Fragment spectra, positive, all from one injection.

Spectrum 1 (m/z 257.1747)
(239.1642,32.1) "C14H23O3+ (H2O lost)"|(221.1537,77.6) "C14H21O2+ (2 H2O lost)"
(203.1432,5.8) "C14H19O+ (3 H2O lost)"|(197.1534,5.8) "C12H21O2+ (C2H4O2 lost)"
(193.1587,100.0) "C13H21O+ (CH2O2 + H2O lost)"|(185.1325,3.5)
(179.1431,6.3) "C12H19O+ (C2H6O3 lost)"|(177.1274,4.1) "C12H17O+ (C2H8O3 lost)"
(175.1483,6.3) "C13H19+ (CH6O4 lost)"|(161.1326,13.1) "C12H17+ (C2H8O4 lost)"
(155.1067,8.0) "C9H15O2+ (C5H10O2 lost)"|(137.0961,5.9) "C9H13O+ (C5H12O3 lost)"
(133.1012,6.8) "C10H13+ (C4H12O4 lost)"|(129.0546,7.8) "C6H9O3+ (C8H16O lost)"
(127.1118,9.8) "C8H15O+ (C6H10O3 lost)"|(127.0754,5.1) "C7H11O2+ (C7H14O2 lost)"
(125.0598,12.6) "C7H9O2+ (C7H16O2 lost)"|(123.0804,8.8) "C8H11O+ (C6H14O3 lost)"
(119.0856,9.6) "C9H11+ (C5H14O4 lost)"|(113.0961,17.2) "C7H13O+ (C7H12O3 lost)"
(113.0597,17.8) "C6H9O2+ (C8H16O2 lost)"|(111.0441,10.2) "C6H7O2+ (C8H18O2 lost)"
(109.1012,9.3) "C8H13+ (C6H12O4 lost)"|(109.0649,7.8) "C7H9O+ (C7H16O3 lost)"
(107.0855,3.9)|(105.0699,5.3) "C8H9+ (C6H16O4 lost)"
(101.0597,9.0) "C5H9O2+ (C9H16O2 lost)"|(99.0805,3.6)
(97.0648,23.9) "C6H9O+ (C8H16O3 lost)"|(95.0855,13.6) "C7H11+ (C7H14O4 lost)"
(93.0699,4.6) "C7H9+ (C7H16O4 lost)"|(91.0542,3.5)
(85.1013,17.5) "C6H13+ (C8H12O4 lost)"|(83.0493,5.4) "C5H7O+ (C9H18O3 lost)"
(81.0701,11.9) "C6H9+ (C8H16O4 lost)"|(79.0545,5.2) "C6H7+ (C8H18O4 lost)"
Annotation: Composition C14H25O4+; not identified further. Elutes at 401 s.

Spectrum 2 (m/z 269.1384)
(269.1380,38.5) "C14H21O5+ precursor"|(251.1640,7.4)
(251.1276,31.1) "C14H19O4+ (H2O lost)"|(237.1122,11.2) "C13H17O4+ (CH4O lost)"
(233.1520,6.0)|(233.1174,42.9) "C14H17O3+ (2 H2O lost)"
(223.1326,13.4) "C13H19O3+ (CH2O2 lost)"|(215.1069,21.3) "C14H15O2+ (3 H2O lost)"
(209.1169,10.8) "C12H17O3+ (C2H4O2 lost)"|(207.1380,7.1) "C13H19O2+ (CH2O3 lost)"
(205.1223,10.8) "C13H17O2+ (CH2O2 + H2O lost)"|(205.0862,6.6) "C12H13O3+ (C2H8O2 lost)"
(195.1017,6.0) "C11H15O3+ (C3H6O2 lost)"|(191.1067,19.9) "C12H15O2+ (C2H6O3 lost)"
(187.1118,7.2) "C13H15O+ (CH6O4 lost)"|(177.0911,16.9) "C11H13O2+ (C3H8O3 lost)"
(167.0704,16.6) "C9H11O3+ (C5H10O2 lost)"|(165.0911,100.0) "C10H13O2+ (C4H8O3 lost)"
(163.1119,5.6) "C11H15O+ (C3H6O4 lost)"|(159.1169,6.6) "C12H15+ (C2H6O5 lost)"
(159.0807,6.0) "C11H11O+ (C3H10O4 lost)"|(149.0962,9.4) "C10H13O+ (C4H8O4 lost)"
(145.1012,5.9) "C11H13+ (C3H8O5 lost)"|(137.0961,7.3) "C9H13O+ (C5H8O4 lost)"
(135.0804,7.6) "C9H11O+ (C5H10O4 lost)"|(133.1013,5.3) "C10H13+ (C4H8O5 lost)"
(131.0856,7.5) "C10H11+ (C4H10O5 lost)"|(127.0754,6.0) "C7H11O2+ (C7H10O3 lost)"
(121.1013,5.8) "C9H13+ (C5H8O5 lost)"|(119.0855,5.3) "C9H11+ (C5H10O5 lost)"
(109.0648,12.4) "C7H9O+ (C7H12O4 lost)"|(107.0856,6.6) "C8H11+ (C6H10O5 lost)"
(105.0699,5.1) "C8H9+ (C6H12O5 lost)"|(95.0855,5.3) "C7H11+ (C7H10O5 lost)"
(93.0699,6.2) "C7H9+ (C7H12O5 lost)"|(81.0701,5.3) "C6H9+ (C8H12O5 lost)"
Annotation: Composition C14H21O5+; not identified further. Elutes at 402 s.

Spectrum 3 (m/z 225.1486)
(225.1484,39.8) "C13H21O3+ precursor"|(207.1380,43.1) "C13H19O2+ (H2O lost)"
(207.1022,13.4)|(189.1274,5.0) "C13H17O+ (2 H2O lost)"
(183.1381,22.3) "C11H19O2+ (C2H2O lost)"|(179.1430,9.5) "C12H19O+ (CH2O2 lost)"
(179.1070,4.6) "C11H15O2+ (C2H6O lost)"|(167.1068,5.8) "C10H15O2+ (C3H6O lost)"
(165.1275,6.0) "C11H17O+ (C2H4O2 lost)"|(165.0912,7.6) "C10H13O2+ (C3H8O lost)"
(163.0754,6.1) "C10H11O2+ (C3H10O lost)"|(161.1327,15.9) "C12H17+ (CH2O2 + H2O lost)"
(151.1118,3.7)|(151.0755,5.7) "C9H11O2+ (C4H10O lost)"
(149.0963,11.8) "C10H13O+ (C3H8O2 lost)"|(147.1169,6.7) "C11H15+ (C2H6O3 lost)"
(147.0806,7.3) "C10H11O+ (C3H10O2 lost)"|(137.0962,3.6)
(133.1012,5.2) "C10H13+ (C3H8O3 lost)"|(125.0961,5.2) "C8H13O+ (C5H8O2 lost)"
(123.1169,13.8) "C9H15+ (C4H6O3 lost)"|(123.0805,8.2) "C8H11O+ (C5H10O2 lost)"
(121.1013,100.0) "C9H13+ (C4H8O3 lost)"|(119.0856,8.9) "C9H11+ (C4H10O3 lost)"
(111.0805,3.9)|(109.1013,7.8) "C8H13+ (C5H8O3 lost)"
(109.0649,5.9) "C7H9O+ (C6H12O2 lost)"|(107.0856,11.5) "C8H11+ (C5H10O3 lost)"
(105.0699,7.7) "C8H9+ (C5H12O3 lost)"|(99.0441,25.8) "C5H7O2+ (C8H14O lost)"
(97.0649,4.6) "C6H9O+ (C7H12O2 lost)"|(95.0856,7.8) "C7H11+ (C6H10O3 lost)"
(95.0492,3.9)|(93.0699,4.9) "C7H9+ (C6H12O3 lost)"
(85.0286,9.6) "C4H5O2+ (C9H16O lost)"|(81.0701,5.6) "C6H9+ (C7H12O3 lost)"
Annotation: Ion C13H21O3+, likely [M+H]+ of C13H20O3; structure open. Elutes at 403 s.

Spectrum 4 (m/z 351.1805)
(351.1796,85.6) "C19H27O6+ precursor"|(333.1702,100.0) "C19H25O5+ (H2O lost)"
(315.1959,43.4)|(315.1595,69.4) "C19H23O4+ (2 H2O lost)"
(305.1752,38.1) "C18H25O4+ (CH2O2 lost)"|(287.1646,73.6) "C18H23O3+ (CH2O2 + H2O lost)"
(273.1491,39.3) "C17H21O3+ (C2H6O3 lost)"|(269.1540,38.7) "C18H21O2+ (CH6O4 lost)"
(245.1540,37.7) "C16H21O2+ (C3H6O4 lost)"|(203.1067,38.6) "C13H15O2+ (C6H12O4 lost)"
(185.1326,38.3) "C14H17+ (C5H10O6 lost)"|(175.1120,39.6) "C12H15O+ (C7H12O5 lost)"
(171.1168,46.4) "C13H15+ (C6H12O6 lost)"|(163.0755,50.0) "C10H11O2+ (C9H16O4 lost)"
(161.0962,43.3) "C11H13O+ (C8H14O5 lost)"|(159.1170,48.4) "C12H15+ (C7H12O6 lost)"
(157.1013,57.3) "C12H13+ (C7H14O6 lost)"|(151.0755,47.3) "C9H11O2+"
(149.0961,53.8) "C10H13O+"|(145.1013,53.0) "C11H13+"
(143.0859,37.2) "C11H11+"|(135.0804,59.0) "C9H11O+"
(133.1012,47.6) "C10H13+"|(131.0856,41.2) "C10H11+"
(123.0804,42.3) "C8H11O+"|(121.1012,47.6) "C9H13+"
(121.0649,47.9) "C8H9O+"|(119.0856,54.6) "C9H11+"
(109.1013,41.8) "C8H13+"|(109.0649,58.5) "C7H9O+"
(107.0856,63.7) "C8H11+"|(105.0700,46.6) "C8H9+"
(95.0856,51.1) "C7H11+"|(95.0492,39.2) "C6H7O+"
(93.0699,54.8) "C7H9+"|(81.0701,45.6) "C6H9+"
Annotation: Ion C19H27O6+, likely [M+H]+ of C19H26O6; structure open. Elutes at 404 s.

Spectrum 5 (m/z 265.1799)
(265.1801,100.0) "C16H25O3+ precursor"|(248.1364,24.4)
(247.1696,22.4) "C16H23O2+ (H2O lost)"|(247.1331,20.3)
(229.1584,7.5) "C16H21O+ (2 H2O lost)"|(229.1226,9.3)
(219.1742,16.6) "C15H23O+ (CH2O2 lost)"|(219.1386,10.6) "C14H19O2+ (C2H6O lost)"
(209.1171,27.7) "C12H17O3+ (C4H8 lost)"|(205.1587,10.4) "C14H21O+ (C2H4O2 lost)"
(205.1225,12.0) "C13H17O2+ (C3H8O lost)"|(201.1637,8.0) "C15H21+ (CH2O2 + H2O lost)"
(201.1274,9.6) "C14H17O+ (C2H8O2 lost)"|(191.1067,10.9) "C12H15O2+ (C4H10O lost)"
(191.0704,9.7)|(187.1117,11.6) "C13H15O+ (C3H10O2 lost)"
(173.1326,7.4) "C13H17+ (C3H8O3 lost)"|(163.1118,23.1) "C11H15O+ (C5H10O2 lost)"
(159.1169,18.8) "C12H15+ (C4H10O3 lost)"|(149.0962,35.4) "C10H13O+ (C6H12O2 lost)"
(145.1012,20.3) "C11H13+ (C5H12O3 lost)"|(137.0962,7.8) "C9H13O+ (C7H12O2 lost)"
(135.1168,8.2) "C10H15+ (C6H10O3 lost)"|(135.0805,11.2) "C9H11O+ (C7H14O2 lost)"
(133.1012,8.0) "C10H13+ (C6H12O3 lost)"|(131.0856,9.8) "C10H11+ (C6H14O3 lost)"
(123.0804,8.8) "C8H11O+ (C8H14O2 lost)"|(121.1012,11.8) "C9H13+ (C7H12O3 lost)"
(119.0856,9.3) "C9H11+ (C7H14O3 lost)"|(109.1012,7.6) "C8H13+ (C8H12O3 lost)"
(109.0285,14.6) "C6H5O2+ (C10H20O lost)"|(107.0855,16.8) "C8H11+ (C8H14O3 lost)"
(105.0700,9.6) "C8H9+ (C8H16O3 lost)"|(95.0855,10.2) "C7H11+ (C9H14O3 lost)"
(93.0699,9.7) "C7H9+ (C9H16O3 lost)"|(81.0701,7.7) "C6H9+ (C10H16O3 lost)"
Annotation: Composition C16H25O3+; not identified further. Elutes at 404 s.

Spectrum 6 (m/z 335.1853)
(335.1863,39.0) "C19H27O5+ precursor"|(317.2126,48.7)
(317.1759,81.2) "C19H25O4+ (H2O lost)"|(317.1392,23.0)
(299.2016,68.0)|(299.1653,100.0) "C19H23O3+ (2 H2O lost)"
(275.1652,31.4) "C17H23O3+ (C2H4O2 lost)"|(271.1704,18.4) "C18H23O2+ (CH2O2 + H2O lost)"
(257.1537,71.6) "C17H21O2+ (C2H6O3 lost)"|(243.1382,30.4) "C16H19O2+ (C3H8O3 lost)"
(197.1328,15.2) "C15H17+ (C4H10O5 lost)"|(189.1276,15.5) "C13H17O+ (C6H10O4 lost)"
(183.1169,16.1) "C14H15+ (C5H12O5 lost)"|(173.0961,27.0) "C12H13O+ (C7H14O4 lost)"
(171.1170,19.8) "C13H15+ (C6H12O5 lost)"|(161.0963,40.5) "C11H13O+ (C8H14O4 lost)"
(159.1169,17.2) "C12H15+ (C7H12O5 lost)"|(157.1012,21.1) "C12H13+ (C7H14O5 lost)"
(151.0755,19.3) "C9H11O2+ (C10H16O3 lost)"|(149.0962,20.8) "C10H13O+ (C9H14O4 lost)"
(147.0806,17.8) "C10H11O+ (C9H16O4 lost)"|(145.1011,20.2) "C11H13+ (C8H14O5 lost)"
(139.0752,16.5) "C8H11O2+ (C11H16O3 lost)"|(135.0805,18.8) "C9H11O+"
(133.1012,22.0) "C10H13+"|(131.0856,16.7) "C10H11+"
(123.0805,15.3) "C8H11O+"|(121.1012,25.2) "C9H13+"
(119.0856,40.9) "C9H11+"|(109.1012,26.4) "C8H13+"
(109.0648,28.0) "C7H9O+"|(107.0856,29.8) "C8H11+"
(105.0699,17.9) "C8H9+"|(95.0856,21.4) "C7H11+"
(93.0699,23.5) "C7H9+"|(81.0700,22.8) "C6H9+"
Annotation: Composition C19H27O5+; not identified further. Elutes at 405 s.

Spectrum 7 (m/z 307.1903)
(307.1917,43.4) "C18H27O4+ precursor"|(289.1812,40.3)
(289.1457,28.4)|(271.1704,28.2) "C18H23O2+ (2 H2O lost)"
(261.1496,16.8) "C16H21O3+ (C2H6O lost)"|(247.1341,34.3)
(247.0974,16.4)|(243.1382,21.8) "C16H19O2+ (C2H8O2 lost)"
(229.1224,26.0) "C15H17O2+ (C3H10O2 lost)"|(207.1379,42.8) "C13H19O2+ (C5H8O2 lost)"
(201.1273,19.1) "C14H17O+ (C4H10O3 lost)"|(191.0701,35.0) "C11H11O3+ (C7H16O lost)"
(189.1275,32.4) "C13H17O+ (C5H10O3 lost)"|(187.1117,20.7) "C13H15O+ (C5H12O3 lost)"
(173.0962,18.8) "C12H13O+ (C6H14O3 lost)"|(171.1169,19.0) "C13H15+ (C5H12O4 lost)"
(159.1169,19.7) "C12H15+ (C6H12O4 lost)"|(157.1014,16.7) "C12H13+ (C6H14O4 lost)"
(151.0755,100.0) "C9H11O2+ (C9H16O2 lost)"|(149.0963,19.4) "C10H13O+ (C8H14O3 lost)"
(147.0806,15.4) "C10H11O+ (C8H16O3 lost)"|(145.1012,24.6) "C11H13+ (C7H14O4 lost)"
(135.0804,20.3) "C9H11O+ (C9H16O3 lost)"|(133.1012,15.9) "C10H13+ (C8H14O4 lost)"
(131.0856,16.1) "C10H11+ (C8H16O4 lost)"|(123.0805,26.0) "C8H11O+ (C10H16O3 lost)"
(121.1012,24.8) "C9H13+ (C9H14O4 lost)"|(119.0855,22.8) "C9H11+ (C9H16O4 lost)"
(109.1012,17.5) "C8H13+ (C10H14O4 lost)"|(109.0649,23.6) "C7H9O+ (C11H18O3 lost)"
(107.0855,23.6) "C8H11+"|(105.0699,20.3) "C8H9+"
(99.0441,16.7) "C5H7O2+"|(95.0855,19.2) "C7H11+"
(93.0699,21.9) "C7H9+"|(81.0701,22.0) "C6H9+"
Annotation: Composition C18H27O4+; not identified further. Elutes at 405 s.

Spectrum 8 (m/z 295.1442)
(295.1442,19.9) "C18H19N2O2+ precursor"|(277.1335,8.5) "C18H17N2O+ (H2O lost)"
(177.1022,56.7) "C10H13N2O+ (C8H6O lost)"|(160.0757,100.0) "C10H10NO+ (C8H9NO lost)"
(159.0918,54.5) "C10H11N2+ (C8H8O2 lost)"|(132.0807,4.7) "C9H10N+ (C9H9NO2 lost)"
(132.0443,2.3)|(91.0542,19.3) "C7H7+"
Annotation: Ion C18H19N2O2+, likely [M+H]+ of C18H18N2O2; structure open. Elutes at 406 s.
Possible structures for C18H18N2O2 [M+H]+ (probability): O=C(Cc1ccccc1)NCCc1c[nH]c2ccc(O)cc12 (in silico) 6% | N-[2-(2-oxo-1,3-dihydroindol-3-yl)ethyl]-2-phenylacetamide, O=C(Cc1ccccc1)NCCC1C(=O)Nc2ccccc21 4% | not listed 90%

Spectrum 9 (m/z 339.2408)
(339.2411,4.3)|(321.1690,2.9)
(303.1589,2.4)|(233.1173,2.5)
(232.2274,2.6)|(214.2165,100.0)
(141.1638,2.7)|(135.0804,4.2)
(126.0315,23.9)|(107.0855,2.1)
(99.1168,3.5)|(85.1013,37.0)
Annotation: Unassigned. Elutes at 407 s.

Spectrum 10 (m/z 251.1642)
(251.1641,100.0) "C15H23O3+ precursor"|(233.1538,27.3) "C15H21O2+ (H2O lost)"
(233.1174,15.1)|(219.1381,43.8) "C14H19O2+ (CH4O lost)"
(205.1222,11.6) "C13H17O2+ (C2H6O lost)"|(191.1431,31.5) "C13H19O+ (C2H4O2 lost)"
(191.1066,15.5) "C12H15O2+ (C3H8O lost)"|(187.1117,11.2) "C13H15O+ (C2H8O2 lost)"
(177.1274,35.5) "C12H17O+ (C3H6O2 lost)"|(177.0912,19.0) "C11H13O2+ (C4H10O lost)"
(175.1118,19.1) "C12H15O+ (C3H8O2 lost)"|(173.1326,32.8) "C13H17+ (C2H6O3 lost)"
(173.0963,13.8) "C12H13O+ (C3H10O2 lost)"|(165.0911,29.3) "C10H13O2+ (C5H10O lost)"
(163.1118,15.7) "C11H15O+ (C4H8O2 lost)"|(159.1169,29.5) "C12H15+ (C3H8O3 lost)"
(151.0754,33.2) "C9H11O2+ (C6H12O lost)"|(149.0963,18.6) "C10H13O+ (C5H10O2 lost)"
(147.0805,11.7) "C10H11O+ (C5H12O2 lost)"|(145.1012,22.1) "C11H13+ (C4H10O3 lost)"
(137.0961,22.4) "C9H13O+ (C6H10O2 lost)"|(135.0804,26.0) "C9H11O+ (C6H12O2 lost)"
(133.1012,15.8) "C10H13+ (C5H10O3 lost)"|(131.0856,21.2) "C10H11+ (C5H12O3 lost)"
(123.0804,43.2) "C8H11O+ (C7H12O2 lost)"|(121.1012,12.5) "C9H13+ (C6H10O3 lost)"
(119.0855,23.6) "C9H11+ (C6H12O3 lost)"|(109.1012,12.0) "C8H13+ (C7H10O3 lost)"
(109.0649,12.4) "C7H9O+ (C8H14O2 lost)"|(107.0855,19.0) "C8H11+ (C7H12O3 lost)"
(105.0699,18.2) "C8H9+ (C7H14O3 lost)"|(99.0441,12.9) "C5H7O2+ (C10H16O lost)"
(95.0856,14.2) "C7H11+ (C8H12O3 lost)"|(95.0492,14.2) "C6H7O+ (C9H16O2 lost)"
(93.0699,17.2) "C7H9+ (C8H14O3 lost)"|(81.0701,13.8) "C6H9+ (C9H14O3 lost)"
Annotation: Ion C15H23O3+, likely [M+H]+ of C15H22O3; structure open. Elutes at 407 s.

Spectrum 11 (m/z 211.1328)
(211.1326,58.0) "C12H19O3+ precursor"|(193.1223,20.0) "C12H17O2+ (H2O lost)"
(183.1380,18.9) "C11H19O2+ (CO lost)"|(179.1067,5.9) "C11H15O2+ (CH4O lost)"
(175.1119,8.9) "C12H15O+ (2 H2O lost)"|(165.1275,21.7) "C11H17O+ (CH2O2 lost)"
(151.1118,100.0) "C10H15O+ (C2H4O2 lost)"|(151.0759,7.3) "C9H11O2+ (C3H8O lost)"
(147.1169,18.7) "C11H15+ (CH2O2 + H2O lost)"|(141.0546,4.9) "C7H9O3+ (C5H10 lost)"
(137.1326,4.9) "C10H17+ (C2H2O3 lost)"|(137.0962,7.7) "C9H13O+ (C3H6O2 lost)"
(137.0598,6.4) "C8H9O2+ (C4H10O lost)"|(135.0804,5.2) "C9H11O+ (C3H8O2 lost)"
(133.1012,58.2) "C10H13+ (C2H6O3 lost)"|(127.0390,77.4) "C6H7O3+ (C6H12 lost)"
(123.1168,13.5) "C9H15+ (C3H4O3 lost)"|(123.0805,7.8) "C8H11O+ (C4H8O2 lost)"
(121.1012,5.6) "C9H13+ (C3H6O3 lost)"|(119.0856,13.9) "C9H11+ (C3H8O3 lost)"
(113.0961,9.0) "C7H13O+ (C5H6O2 lost)"|(109.1012,19.9) "C8H13+ (C4H6O3 lost)"
(109.0648,14.3) "C7H9O+ (C5H10O2 lost)"|(107.0855,14.2) "C8H11+ (C4H8O3 lost)"
(105.0699,18.1) "C8H9+ (C4H10O3 lost)"|(99.0441,14.4) "C5H7O2+ (C7H12O lost)"
(97.0649,6.6) "C6H9O+ (C6H10O2 lost)"|(95.0856,41.4) "C7H11+ (C5H8O3 lost)"
(95.0492,13.2) "C6H7O+ (C6H12O2 lost)"|(93.0700,10.1) "C7H9+ (C5H10O3 lost)"
(91.0542,10.5) "C7H7+ (C5H12O3 lost)"|(85.1013,19.2) "C6H13+ (C6H6O3 lost)"
(83.0493,5.0) "C5H7O+ (C7H12O2 lost)"|(81.0701,22.4) "C6H9+ (C6H10O3 lost)"
(81.0337,6.4) "C5H5O+ (C7H14O2 lost)"|(79.0544,6.9) "C6H7+ (C6H12O3 lost)"
Annotation: Composition C12H19O3+; not identified further. Elutes at 407 s.

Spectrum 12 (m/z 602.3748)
(585.3488,5.4) "C27H53O13+ (NH3 lost)"|(391.2325,4.5)
(347.2069,5.1)|(303.1807,5.3) "C15H27O6+"
(259.1543,3.0)|(239.1487,2.7)
(231.1593,2.6)|(215.1275,4.5) "C11H19O4+"
(195.1227,2.1)|(187.1327,3.7)
(177.1123,11.7) "C8H17O4+"|(151.0966,2.4)
(143.1068,8.5) "C8H15O2+"|(143.0704,3.1)
(133.0860,59.8) "C6H13O3+"|(131.0704,3.7)
(117.0547,3.6)|(113.0960,2.0)
(99.0805,21.4) "C6H11O+"|(99.0441,100.0) "C5H7O2+"
(89.0598,80.2) "C4H9O2+"|(87.0442,14.3) "C4H7O2+"
(83.0857,2.2)|(81.0701,10.5) "C6H9+"
Annotation: Ion C27H56NO13+, likely [M+NH4]+ of C27H52O13; structure open. Elutes at 408 s.

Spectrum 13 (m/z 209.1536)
(209.1535,5.7) "C13H21O2+ precursor"|(191.1430,13.4) "C13H19O+ (H2O lost)"
(191.1069,3.3)|(173.1326,6.4) "C13H17+ (2 H2O lost)"
(163.1119,4.4) "C11H15O+ (C2H6O lost)"|(153.0911,2.7)
(151.1118,10.2) "C10H15O+ (C3H6O lost)"|(149.1326,10.3) "C11H17+ (C2H4O2 lost)"
(149.0962,6.1) "C10H13O+ (C3H8O lost)"|(147.1170,2.7)
(145.1012,3.2)|(135.1168,2.9)
(135.0805,5.9) "C9H11O+ (C4H10O lost)"|(133.1012,5.6) "C10H13+ (C3H8O2 lost)"
(131.0856,3.4)|(127.1118,5.1) "C8H15O+ (C5H6O lost)"
(123.0805,2.5)|(121.1012,8.4) "C9H13+ (C4H8O2 lost)"
(121.0648,2.0)|(109.1012,100.0) "C8H13+ (C5H8O2 lost)"
(109.0650,3.6)|(107.0856,9.0) "C8H11+ (C5H10O2 lost)"
(105.0700,2.9)|(99.0805,5.1) "C6H11O+ (C7H10O lost)"
(99.0441,2.0)|(95.0855,2.9)
(93.0699,7.3) "C7H9+ (C6H12O2 lost)"|(91.0542,2.5)
(85.0649,2.3)|(83.0493,3.3)
(81.0701,4.8) "C6H9+ (C7H12O2 lost)"
Annotation: Composition C13H21O2+; not identified further. Elutes at 408 s.

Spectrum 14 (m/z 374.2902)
(374.2899,77.0) "C20H40NO5+ precursor"|(356.1904,3.0)
(339.1822,3.8)|(321.1701,5.3)
(311.1860,4.3)|(303.1593,2.7)
(297.2062,18.5) "C17H29O4+ (C3H11NO lost)"|(293.1750,3.9)
(223.1321,2.8)|(195.1746,9.1) "C13H23O+ (C7H17NO4 lost)"
(177.1640,8.4) "C13H21+ (C7H19NO5 lost)"|(167.1068,3.0)
(149.0962,3.2)|(147.1171,2.8)
(144.1018,3.7)|(138.0551,7.8) "C7H8NO2+"
(135.1171,4.1) "C10H15+"|(135.0805,3.0)
(133.1012,3.2)|(126.0552,3.2)
(125.0961,2.9)|(123.0804,2.9)
(121.1013,5.9) "C9H13+"|(119.0858,3.3)
(111.0805,3.3)|(109.1013,5.5) "C8H13+"
(109.0649,3.1)|(107.0857,5.4) "C8H11+"
(105.0699,2.8)|(99.0441,16.2) "C5H7O2+"
(97.1013,4.6) "C7H13+"|(95.0856,6.3) "C7H11+"
(93.0699,4.3) "C7H9+"|(85.0286,100.0) "C4H5O2+"
(83.0857,3.6)|(81.0701,6.6) "C6H9+"
Annotation: Fragments are those of a acylcarnitine. Mass fits CAR 13:0;O, C20H39NO5, as [M+H]+. The places of the oxygens and of any double bond are not determined. Elutes at 409 s.

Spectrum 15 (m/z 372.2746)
(372.2750,100.0) "C20H38NO5+ precursor"|(355.1765,1.7)
(337.1649,4.9)|(319.1541,3.7)
(313.2010,2.8) "C17H29O5+ (C3H9N lost)"|(309.1701,2.2)
(295.1546,1.8)|(291.1594,3.2)
(277.1438,1.8)|(273.1490,1.7)
(259.1333,1.6)|(229.1800,51.6) "C13H25O3+ (C7H13NO2 lost)"
(211.1693,7.9) "C13H23O2+ (C7H15NO3 lost)"|(193.1586,2.4) "C13H21O+ (C7H17NO4 lost)"
(183.1744,14.2) "C12H23O+ (C8H15NO4 lost)"|(175.1481,8.3) "C13H19+ (C7H19NO5 lost)"
(165.1639,17.6) "C12H21+"|(151.1482,1.7)
(147.1168,1.7)|(144.1020,5.2) "C7H14NO2+"
(135.1169,2.0)|(133.1012,2.1) "C10H13+"
(123.1168,5.9) "C9H15+"|(121.1012,2.9) "C9H13+"
(119.0855,2.7) "C9H11+"|(111.1169,2.9) "C8H15+"
(109.1012,28.7) "C8H13+"|(107.0855,1.6)
(105.0700,3.0) "C8H9+"|(97.1012,7.9) "C7H13+"
(95.0856,21.3) "C7H11+"|(87.0805,3.4) "C5H11O+"
(85.0649,3.3) "C5H9O+"|(85.0285,49.2) "C4H5O2+"
(83.0857,3.6) "C6H11+"|(81.0701,7.5) "C6H9+"
Annotation: Level 3: CAR 13:1;O | C20H37NO5 | [M+H]+. Only the carbons, unsaturation and extra oxygens of the chain are known. Elutes at 409 s.

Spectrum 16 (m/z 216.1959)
(216.1962,8.6) "C12H26NO2+ precursor"|(199.1698,3.5)
(198.1853,22.2) "C12H24NO+ (H2O lost)"|(181.1588,47.9) "C12H21O+ (H2O + NH3 lost)"
(181.1239,4.2)|(166.0945,13.9)
(163.1483,100.0) "C12H19+ (2 H2O + NH3 lost)"|(139.1118,8.5) "C9H15O+ (C3H11NO lost)"
(138.0996,5.6)|(135.1169,15.6) "C10H15+ (C2H11NO2 lost)"
(129.0911,3.6)|(128.1071,3.5)
(125.0962,16.4)|(123.1169,8.6) "C9H15+ (C3H11NO2 lost)"
(121.1013,28.8) "C9H13+ (C3H13NO2 lost)"|(115.0754,4.4) "C6H11O2+ (C6H15N lost)"
(114.0915,8.0) "C6H12NO+ (C6H14O lost)"|(111.1168,3.3)
(111.0805,19.1) "C7H11O+ (C5H15NO lost)"|(110.1046,2.4)
(109.1013,11.2) "C8H13+ (C4H13NO2 lost)"|(107.0856,35.1) "C8H11+ (C4H15NO2 lost)"
(101.0598,2.4)|(100.0758,7.1) "C5H10NO+ (C7H16O lost)"
(99.0806,2.4)|(97.1013,37.0) "C7H13+ (C5H13NO2 lost)"
(97.0649,19.2) "C6H9O+ (C6H17NO lost)"|(95.0856,25.5) "C7H11+ (C5H15NO2 lost)"
(93.0700,16.1) "C7H9+ (C5H17NO2 lost)"|(86.0603,3.3)
(85.1014,3.2)|(85.0650,5.6) "C5H9O+ (C7H17NO lost)"
(83.0857,44.7) "C6H11+ (C6H15NO2 lost)"|(83.0494,3.5)
(81.0701,32.9) "C6H9+ (C6H17NO2 lost)"|(79.0545,6.4) "C6H7+ (C6H19NO2 lost)"
Annotation: Composition C12H26NO2+; not identified further. Elutes at 410 s.

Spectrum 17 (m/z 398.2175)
(381.1918,34.1) "C20H29O7+ (NH3 lost)"|(381.1530,27.3)
(363.1808,100.0) "C20H27O6+ (H2O + NH3 lost)"|(363.1426,34.9)
(345.1701,84.2) "C20H25O5+ (2 H2O + NH3 lost)"|(335.1859,23.2) "C19H27O5+ (CH5NO2 lost)"
(335.1487,28.9) "C18H23O6+ (C2H9NO lost)"|(327.1594,26.7) "C20H23O4+ (H9NO3 lost)"
(321.1699,22.1) "C18H25O5+ (C2H7NO2 lost)"|(317.1751,43.6) "C19H25O4+ (CH7NO3 lost)"
(317.1383,20.9) "C18H21O5+ (C2H11NO2 lost)"|(303.1596,34.0) "C18H23O4+ (C2H9NO3 lost)"
(299.1644,28.9) "C19H23O3+ (CH9NO4 lost)"|(289.1441,16.8) "C17H21O4+ (C3H11NO3 lost)"
(285.1488,20.9) "C18H21O3+ (C2H11NO4 lost)"|(271.1696,18.4) "C18H23O2+ (C2H9NO5 lost)"
(257.1544,18.8) "C17H21O2+ (C3H11NO5 lost)"|(171.1168,17.1) "C13H15+"
(161.0960,19.0) "C11H13O+"|(159.1170,17.4) "C12H15+"
(151.0754,17.5) "C9H11O2+"|(149.0963,17.3) "C10H13O+"
(147.0804,15.6) "C10H11O+"|(145.1013,19.5) "C11H13+"
(135.0806,18.8) "C9H11O+"|(133.1013,17.3) "C10H13+"
(123.0806,16.9) "C8H11O+"|(121.1013,18.9) "C9H13+"
(119.0856,24.3) "C9H11+"|(109.1012,21.6) "C8H13+"
(109.0649,19.5) "C7H9O+"|(107.0856,23.0) "C8H11+"
(95.0857,20.8) "C7H11+"|(95.0492,17.4) "C6H7O+"
(93.0700,19.9) "C7H9+"|(81.0701,21.0) "C6H9+"
Annotation: Ion C20H32NO7+, likely [M+NH4]+ of C20H28O7; structure open. Elutes at 413 s.

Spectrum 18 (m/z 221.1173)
(221.1173,100.0) "C13H17O3+ precursor"|(203.1431,19.3)
(203.1068,29.9) "C13H15O2+ (H2O lost)"|(203.0705,13.1)
(193.1587,31.8)|(189.0909,25.4) "C12H13O2+ (CH4O lost)"
(189.0547,11.5)|(188.0832,12.6) "C12H12O2+•"
(179.1066,13.0) "C11H15O2+ (C2H2O lost)"|(175.1120,25.8) "C12H15O+ (CH2O2 lost)"
(165.0912,25.9) "C10H13O2+ (C3H4O lost)"|(165.0549,17.7) "C9H9O3+ (C4H8 lost)"
(163.0755,12.6) "C10H11O2+ (C3H6O lost)"|(161.1326,21.4)
(161.0962,39.8) "C11H13O+ (C2H4O2 lost)"|(161.0599,16.6) "C10H9O2+ (C3H8O lost)"
(157.1014,12.7) "C12H13+ (CH2O2 + H2O lost)"|(153.0910,20.1) "C9H13O2+ (C4H4O lost)"
(147.1169,17.6) "C11H15+ (C2H2O3 lost)"|(147.0805,17.4) "C10H11O+ (C3H6O2 lost)"
(143.0856,10.7) "C11H11+ (C2H6O3 lost)"|(137.0963,10.4) "C9H13O+ (C4H4O2 lost)"
(137.0598,13.9) "C8H9O2+ (C5H8O lost)"|(135.0806,11.2) "C9H11O+ (C4H6O2 lost)"
(133.1013,27.1) "C10H13+ (C3H4O3 lost)"|(123.0804,10.3) "C8H11O+ (C5H6O2 lost)"
(121.1012,10.8) "C9H13+ (C4H4O3 lost)"|(119.0856,27.0) "C9H11+ (C4H6O3 lost)"
(107.0856,17.8) "C8H11+ (C5H6O3 lost)"|(105.0700,27.3) "C8H9+ (C5H8O3 lost)"
(105.0337,12.7) "C7H5O+ (C6H12O2 lost)"|(95.0493,16.2) "C6H7O+ (C7H10O2 lost)"
(93.0699,13.5) "C7H9+ (C6H8O3 lost)"|(91.0543,12.5) "C7H7+ (C6H10O3 lost)"
(81.0701,11.7) "C6H9+ (C7H8O3 lost)"|(81.0337,30.2) "C5H5O+ (C8H12O2 lost)"
Annotation: Composition C13H17O3+; not identified further. Elutes at 414 s.

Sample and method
Source given for the study: environmental samples
MS platform: Q Exactive
Study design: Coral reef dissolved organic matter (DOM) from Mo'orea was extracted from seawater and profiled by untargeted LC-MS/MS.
Method: Q Exactive LC-MS/MS, PPL extract
Material: seawater DOM (PPL extract)
Setting: coral reef, Mo'orea
Project: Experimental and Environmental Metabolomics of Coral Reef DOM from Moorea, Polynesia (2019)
